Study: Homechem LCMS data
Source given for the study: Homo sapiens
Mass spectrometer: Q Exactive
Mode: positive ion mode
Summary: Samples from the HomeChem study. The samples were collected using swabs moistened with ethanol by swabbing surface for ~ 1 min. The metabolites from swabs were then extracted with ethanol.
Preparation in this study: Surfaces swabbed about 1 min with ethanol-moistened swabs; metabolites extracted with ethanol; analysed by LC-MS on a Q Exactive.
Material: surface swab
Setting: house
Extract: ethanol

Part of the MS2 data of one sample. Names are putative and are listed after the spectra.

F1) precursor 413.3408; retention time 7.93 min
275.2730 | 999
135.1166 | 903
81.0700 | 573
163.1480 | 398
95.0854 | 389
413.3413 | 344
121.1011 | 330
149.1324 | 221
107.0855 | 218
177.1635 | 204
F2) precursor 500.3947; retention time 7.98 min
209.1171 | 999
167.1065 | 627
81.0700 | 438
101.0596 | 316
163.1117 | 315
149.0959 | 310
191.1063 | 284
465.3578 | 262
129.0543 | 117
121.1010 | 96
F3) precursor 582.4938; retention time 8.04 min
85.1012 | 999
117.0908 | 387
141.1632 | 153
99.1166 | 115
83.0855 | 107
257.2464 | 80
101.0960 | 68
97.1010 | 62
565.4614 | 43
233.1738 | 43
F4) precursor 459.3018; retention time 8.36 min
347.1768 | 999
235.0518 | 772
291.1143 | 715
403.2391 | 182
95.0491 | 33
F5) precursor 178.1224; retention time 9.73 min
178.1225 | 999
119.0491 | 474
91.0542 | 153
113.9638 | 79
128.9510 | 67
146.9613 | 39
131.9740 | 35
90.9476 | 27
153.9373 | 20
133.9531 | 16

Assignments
F1 (413.3408): Ion formula C28H45O2+; adduct and structure open.
F2 (500.3947): C28H54NO6+; most likely C28H50O6 as [M+NH4]+. No structure assigned.
F3 (582.4938): C31H68NO8+; most likely C31H64O8 as [M+NH4]+. No structure assigned. Class: Organooxygen compounds. (p = 0.95).
Possible structures for C31H64O8 [M+NH4]+ (probability): CCCCCCCCCCOCC(C)OCC(C)OCC(C)OCC(C)OCC(C)OCC(C)OCC(C)O (in silico) (19%); not listed (81%)
F4 (459.3018): C28H44O3P+; most likely C28H43O3P as [M+H]+. No structure assigned. Class: Benzene and substituted derivatives.
Possible structures for C28H43O3P [M+H]+ (probability): bis(2,4-ditert-butylphenyl) hydrogen phosphite, CC(C)(C)c1ccc(OP(O)Oc2ccc(C(C)(C)C)cc2C(C)(C)C)c(C(C)(C)C)c1 (49%); bis(3,5-ditert-butylphenyl) hydrogen phosphite, CC(C)(C)c1cc(OP(O)Oc2cc(C(C)(C)C)cc(C(C)(C)C)c2)cc(C(C)(C)C)c1 (3%); bis(3,4-ditert-butylphenyl) hydrogen phosphite, CC(C)(C)c1ccc(OP(O)Oc2ccc(C(C)(C)C)c(C(C)(C)C)c2)cc1C(C)(C)C (3%); not listed (45%)
F5 (178.1224): Ion formula C11H16NO+; adduct and structure open.
Possible structures for C11H16NO [M]+ (probability): trimethyl-(4-methylbenzoyl)azanium, Cc1ccc(C(=O)[N+](C)(C)C)cc1 (9%); (2-formylphenyl)methyl-trimethylazanium, C[N+](C)(C)Cc1ccccc1C=O (4%); trimethyl(phenacyl)azanium, C[N+](C)(C)CC(=O)c1ccccc1 (3%); not listed (84%)
